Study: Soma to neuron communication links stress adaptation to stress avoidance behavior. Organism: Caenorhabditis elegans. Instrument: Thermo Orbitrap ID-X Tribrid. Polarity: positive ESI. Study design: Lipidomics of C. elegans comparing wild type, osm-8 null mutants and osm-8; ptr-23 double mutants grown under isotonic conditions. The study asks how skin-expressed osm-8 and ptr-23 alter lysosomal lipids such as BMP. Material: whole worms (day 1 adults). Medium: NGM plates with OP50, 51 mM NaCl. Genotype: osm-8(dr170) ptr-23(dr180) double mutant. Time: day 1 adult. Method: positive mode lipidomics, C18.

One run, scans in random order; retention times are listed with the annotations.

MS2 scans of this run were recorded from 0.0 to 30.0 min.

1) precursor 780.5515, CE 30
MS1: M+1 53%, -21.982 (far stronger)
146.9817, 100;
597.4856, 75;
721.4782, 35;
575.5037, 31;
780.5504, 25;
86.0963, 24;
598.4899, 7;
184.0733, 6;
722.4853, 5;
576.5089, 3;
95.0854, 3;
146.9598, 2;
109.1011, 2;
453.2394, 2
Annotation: Ion C42H80NNaO8P+, likely [M+Na]+ of C42H80NO8P; structure open. (p = 0.98). Eluted at 11.2 min.
Peak assignments: 86.0963 = C5H12N+; 146.9817 = C2H5NaO4P+; 575.5037 = C37H67O4+; 721.4782 = C39H71NaO8P+ (C3H9N lost); 780.5504 = C42H80NNaO8P+ (precursor)

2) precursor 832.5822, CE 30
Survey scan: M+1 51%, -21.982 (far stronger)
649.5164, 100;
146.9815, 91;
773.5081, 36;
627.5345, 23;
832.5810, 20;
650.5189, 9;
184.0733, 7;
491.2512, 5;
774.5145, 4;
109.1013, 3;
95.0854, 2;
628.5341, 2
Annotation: Ion C46H84NNaO8P+, likely [M+Na]+ of C46H84NO8P; structure open. Likely class: Glycerophospholipids. (p = 0.94). Eluted at 12.0 min.
Peak assignments: 146.9815 = C2H5NaO4P+; 491.2512 = C25H41NaO6P+; 627.5345 = C41H71O4+; 773.5081 = C43H75NaO8P+ (C3H9N lost); 832.5810 = C46H84NNaO8P+ (precursor)

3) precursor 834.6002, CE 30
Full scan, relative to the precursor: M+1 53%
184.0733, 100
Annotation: Ion C48H85NO8P+, likely [M+H]+ of C48H84NO8P; structure open. Likely class: Glycerophospholipids. (p = 1.00). Eluted at 10.9 min.
Peak assignments: 184.0733 = C5H15NO4P+

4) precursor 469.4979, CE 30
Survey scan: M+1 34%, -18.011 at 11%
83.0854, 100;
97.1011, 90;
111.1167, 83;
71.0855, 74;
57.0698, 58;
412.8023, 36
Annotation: Ion C31H65O2+, likely [M+H]+ of C31H64O2; structure open. Likely class: Fatty Acyls. (p = 0.82). Eluted at 11.7 min.
Candidates for C31H64O2 [M+H]+, with the chance of each: hentriacontane-1,16-diol, CCCCCCCCCCCCCCCC(O)CCCCCCCCCCCCCCCO (8%); OCCCCCCCCCCCCCCCCCCCCCCCCCCCCCCCO (in silico) (7%); something else (85%)
Peak assignments: 57.0698 = C4H9+; 71.0855 = C5H11+; 83.0854 = C6H11+; 97.1011 = C7H13+; 111.1167 = C8H15+

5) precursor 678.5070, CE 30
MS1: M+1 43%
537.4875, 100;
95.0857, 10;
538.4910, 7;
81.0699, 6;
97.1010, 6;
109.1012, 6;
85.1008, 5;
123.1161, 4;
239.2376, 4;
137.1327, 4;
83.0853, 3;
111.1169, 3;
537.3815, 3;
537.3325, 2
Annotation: PE 31:0, C36H72NO8P, [M+H]+; phosphatidylethanolamine by its class-specific fragments. Eluted at 12.0 min.
Peak assignments: 81.0699 = C6H9+; 85.1008 = C6H13+; 95.0857 = C7H11+; 97.1010 = C7H13+; 109.1012 = C8H13+; 123.1161 = C9H15+; 537.4875 = C34H65O4+

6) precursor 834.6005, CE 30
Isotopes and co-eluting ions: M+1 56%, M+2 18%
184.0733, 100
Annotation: [M+H]+ of PC 40:6, C48H84NO8P. (p = 0.98). Eluted at 11.8 min.
Peak assignments: 184.0733 = C5H15NO4P+

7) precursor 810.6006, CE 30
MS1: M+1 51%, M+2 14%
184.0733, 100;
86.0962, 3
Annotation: Ion C46H85NO8P+, likely [M+H]+ of C46H84NO8P; structure open. Likely class: Glycerophospholipids. (p = 1.00). Eluted at 12.0 min.
Peak assignments: 184.0733 = C5H15NO4P+

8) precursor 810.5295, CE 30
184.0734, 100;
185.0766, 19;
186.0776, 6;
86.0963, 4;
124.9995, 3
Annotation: Composition C44H77NO10P+; not identified further. (p = 1.00). Eluted at 11.0 min.
Candidates, with the chance of each: CCCCCCCCCCCCCCCC(=O)OCC(COP(=O)([O-])OCC[N+](C)(C)C)OC(=O)CCCC=CCC1C=CC(=O)C1=CC1OC1CCCCC as [M+H]+ (10%); CCCCCC(=O)C=CC=CCCCCCCCC(=O)OCC(COP(=O)(O)OCC[N+](C)(C)C)OC(=O)CCCCCCCCc1oc(CCC)c(C)c1C as [M+H]+ (9%); CCC=CCC(O)C=CC=CCCCCCCCC(=O)OC(COC(=O)CCCCCCCCc1oc(CCC)c(C)c1C)COP(=O)(O)OCC[N+](C)(C)C as [M+H]+ (7%); CCC=CCC=CC=CC(O)CCCCCCCC(=O)OC(COC(=O)CCCCCCCCc1oc(CCC)c(C)c1C)COP(=O)(O)OCC[N+](C)(C)C as [M+H]+ (7%); CCCCCC=CC=CC(=O)CCCCCCCC(=O)OCC(COP(=O)(O)OCC[N+](C)(C)C)OC(=O)CCCCCCCCc1oc(CCC)c(C)c1C as [M+H]+ (7%); something else (60%)
Peak assignments: 86.0963 = C5H12N+; 184.0734 = C5H15NO4P+

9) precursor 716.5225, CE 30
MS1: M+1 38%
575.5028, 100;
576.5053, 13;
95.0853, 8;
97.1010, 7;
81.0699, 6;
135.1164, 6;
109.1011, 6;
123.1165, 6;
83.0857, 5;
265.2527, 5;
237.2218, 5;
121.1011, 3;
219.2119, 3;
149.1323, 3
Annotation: Fragments are those of a phosphatidylethanolamine. Mass fits PE 34:2, C39H74NO8P, as [M+H]+. Eluted at 11.6 min.
Peak assignments: 81.0699 = C6H9+; 83.0857 = C6H11+; 95.0853 = C7H11+; 97.1010 = C7H13+; 109.1011 = C8H13+; 123.1165 = C9H15+; 135.1164 = C10H15+; 265.2527 = C18H33O+; 575.5028 = C37H67O4+

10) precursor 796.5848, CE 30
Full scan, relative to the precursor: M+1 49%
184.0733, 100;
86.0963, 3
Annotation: Best ion formula, uncertain: C45H83NO8P+. Eluted at 11.2 min.
Peak assignments: 184.0733 = C5H15NO4P+

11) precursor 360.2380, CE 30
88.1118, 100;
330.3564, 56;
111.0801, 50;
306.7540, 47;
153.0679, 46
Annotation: Composition C18H34NO6+; not identified further. This ion alone may not settle the call. (p = 0.96). Eluted at 11.5 min.
Peak assignments: 88.1118 = C5H14N+; 111.0801 = C7H11O+

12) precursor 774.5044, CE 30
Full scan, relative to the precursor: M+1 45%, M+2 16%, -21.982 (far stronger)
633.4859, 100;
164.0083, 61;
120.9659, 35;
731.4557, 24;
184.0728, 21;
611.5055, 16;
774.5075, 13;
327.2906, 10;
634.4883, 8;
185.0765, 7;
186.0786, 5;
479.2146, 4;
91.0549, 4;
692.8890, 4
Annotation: Composition C42H74NNaO8P+; not identified further. Likely class: Glycerophospholipids. (p = 0.95). Eluted at 10.9 min.
Peak assignments: 91.0549 = C7H7+; 164.0083 = C2H8NNaO4P+; 327.2906 = C23H37N+•; 479.2146 = C23H37NaO7P+; 774.5075 = C42H74NNaO8P+ (precursor)

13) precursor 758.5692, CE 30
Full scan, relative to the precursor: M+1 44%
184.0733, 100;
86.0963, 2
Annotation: [M+H]+ of PC 34:2, C42H80NO8P. (p = 0.99). Eluted at 11.3 min.
Peak assignments: 184.0733 = C5H15NO4P+

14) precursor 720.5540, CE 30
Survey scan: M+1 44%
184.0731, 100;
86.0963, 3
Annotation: [M+H]+ of PC 31:0, C39H78NO8P. (p = 0.99). Eluted at 11.2 min.
Peak assignments: 184.0731 = C5H15NO4P+

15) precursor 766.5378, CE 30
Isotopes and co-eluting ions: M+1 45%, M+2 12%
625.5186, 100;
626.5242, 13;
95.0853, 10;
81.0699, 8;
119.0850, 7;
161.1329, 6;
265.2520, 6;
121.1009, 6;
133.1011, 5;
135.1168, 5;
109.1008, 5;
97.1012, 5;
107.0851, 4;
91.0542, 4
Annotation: PE 38:5, C43H76NO8P, [M+H]+; phosphatidylethanolamine by its class-specific fragments. Eluted at 11.1 min.
Peak assignments: 81.0699 = C6H9+; 91.0542 = C7H7+; 95.0853 = C7H11+; 97.1012 = C7H13+; 107.0851 = C8H11+; 109.1008 = C8H13+; 119.0850 = C9H11+; 121.1009 = C9H13+; 133.1011 = C10H13+; 135.1168 = C10H15+; 161.1329 = C12H17+; 265.2520 = C18H33O+; 625.5186 = C41H69O4+

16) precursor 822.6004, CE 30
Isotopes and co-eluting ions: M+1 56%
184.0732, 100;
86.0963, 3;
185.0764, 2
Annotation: Composition C47H85NO8P+; not identified further. (p = 0.99). Eluted at 11.5 min.
Peak assignments: 184.0732 = C5H15NO4P+

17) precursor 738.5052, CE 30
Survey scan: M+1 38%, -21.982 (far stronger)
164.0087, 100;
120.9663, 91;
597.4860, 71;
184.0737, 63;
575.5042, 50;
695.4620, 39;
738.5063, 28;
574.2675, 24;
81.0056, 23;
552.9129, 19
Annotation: Composition C39H74NNaO8P+; not identified further. Likely class: Glycerophospholipids. (p = 0.95). Eluted at 11.5 min.
Peak assignments: 164.0087 = C2H8NNaO4P+; 695.4620 = C37H69NaO8P+ (C2H5N lost); 738.5063 = C39H74NNaO8P+ (precursor)

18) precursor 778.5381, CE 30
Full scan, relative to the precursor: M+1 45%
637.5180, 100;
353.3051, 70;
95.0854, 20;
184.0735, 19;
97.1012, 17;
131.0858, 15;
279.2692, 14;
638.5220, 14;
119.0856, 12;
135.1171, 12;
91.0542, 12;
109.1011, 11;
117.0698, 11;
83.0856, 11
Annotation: Composition C44H77NO8P+; not identified further. Likely class: Glycerophospholipids. (p = 1.00). Eluted at 11.3 min.
Peak assignments: 83.0856 = C6H11+; 91.0542 = C7H7+; 95.0854 = C7H11+; 97.1012 = C7H13+; 109.1011 = C8H13+; 117.0698 = C9H9+; 119.0856 = C9H11+; 131.0858 = C10H11+; 135.1171 = C10H15+; 184.0735 = C5H15NO4P+; 353.3051 = C22H41O3+; 637.5180 = C42H69O4+

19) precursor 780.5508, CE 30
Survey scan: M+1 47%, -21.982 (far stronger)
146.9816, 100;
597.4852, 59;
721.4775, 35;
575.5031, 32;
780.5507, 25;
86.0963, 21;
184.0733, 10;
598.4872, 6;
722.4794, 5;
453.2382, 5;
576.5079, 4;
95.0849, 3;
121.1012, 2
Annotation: Composition C42H80NNaO8P+; not identified further. Likely class: Glycerophospholipids. (p = 0.99). Eluted at 11.7 min.
Peak assignments: 86.0963 = C5H12N+; 146.9816 = C2H5NaO4P+; 575.5031 = C37H67O4+; 721.4775 = C39H71NaO8P+ (C3H9N lost); 780.5507 = C42H80NNaO8P+ (precursor)

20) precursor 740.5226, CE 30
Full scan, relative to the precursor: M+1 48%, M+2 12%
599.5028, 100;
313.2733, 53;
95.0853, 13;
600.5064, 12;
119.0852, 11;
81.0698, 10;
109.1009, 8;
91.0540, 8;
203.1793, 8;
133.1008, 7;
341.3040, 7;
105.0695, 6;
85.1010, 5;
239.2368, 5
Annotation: [M+H]+ of PE 36:4, C41H74NO8P (rule-based lipid annotation). Eluted at 11.7 min.
Peak assignments: 81.0698 = C6H9+; 85.1010 = C6H13+; 91.0540 = C7H7+; 95.0853 = C7H11+; 105.0695 = C8H9+; 109.1009 = C8H13+; 119.0852 = C9H11+; 133.1008 = C10H13+; 203.1793 = C15H23+; 239.2368 = C16H31O+; 313.2733 = C19H37O3+; 341.3040 = C21H41O3+; 599.5028 = C39H67O4+

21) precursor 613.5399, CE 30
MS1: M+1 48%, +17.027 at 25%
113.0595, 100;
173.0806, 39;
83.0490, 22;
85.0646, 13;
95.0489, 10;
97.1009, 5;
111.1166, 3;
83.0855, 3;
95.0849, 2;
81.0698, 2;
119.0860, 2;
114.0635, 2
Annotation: Ion C37H73O6+, likely [M+H]+ of C37H72O6; structure open. (p = 0.85). Eluted at 11.8 min.
Candidates for C37H72O6 [M+H]+, with the chance of each: CC(=O)OC1CC(O)C(OC(C)CCCCCCCCCCCCCCCCCCCCCCCCCC(C)O)OC1C (in silico) (10%); something else (90%)
Peak assignments: 83.0490 = C5H7O+; 85.0646 = C5H9O+; 95.0489 = C6H7O+; 97.1009 = C7H13+; 113.0595 = C6H9O2+; 173.0806 = C8H13O4+

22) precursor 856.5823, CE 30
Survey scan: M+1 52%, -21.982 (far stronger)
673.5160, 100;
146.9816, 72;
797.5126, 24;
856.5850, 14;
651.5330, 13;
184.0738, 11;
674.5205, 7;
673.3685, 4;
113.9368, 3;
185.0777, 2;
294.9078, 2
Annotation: Ion C48H84NNaO8P+, likely [M+Na]+ of C48H84NO8P; structure open. Likely class: Glycerophospholipids. (p = 0.94). Eluted at 10.9 min.
Peak assignments: 146.9816 = C2H5NaO4P+; 856.5850 = C48H84NNaO8P+ (precursor)

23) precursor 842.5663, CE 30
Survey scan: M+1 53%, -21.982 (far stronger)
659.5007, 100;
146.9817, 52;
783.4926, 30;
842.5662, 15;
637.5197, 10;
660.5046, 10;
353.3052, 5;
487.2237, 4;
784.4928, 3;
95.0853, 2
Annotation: Ion C47H82NNaO8P+, likely [M+Na]+ of C47H82NO8P; structure open. Likely class: Glycerophospholipids. (p = 0.97). Eluted at 11.0 min.
Peak assignments: 146.9817 = C2H5NaO4P+; 353.3052 = C22H41O3+; 783.4926 = C44H73NaO8P+ (C3H9N lost); 842.5662 = C47H82NNaO8P+ (precursor)

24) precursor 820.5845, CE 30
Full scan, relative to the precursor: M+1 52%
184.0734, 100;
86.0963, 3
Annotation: Ion C47H83NO8P+, likely [M+H]+ of C47H82NO8P; structure open. Likely class: Glycerophospholipids. (p = 0.96). Eluted at 11.1 min.
Peak assignments: 184.0734 = C5H15NO4P+
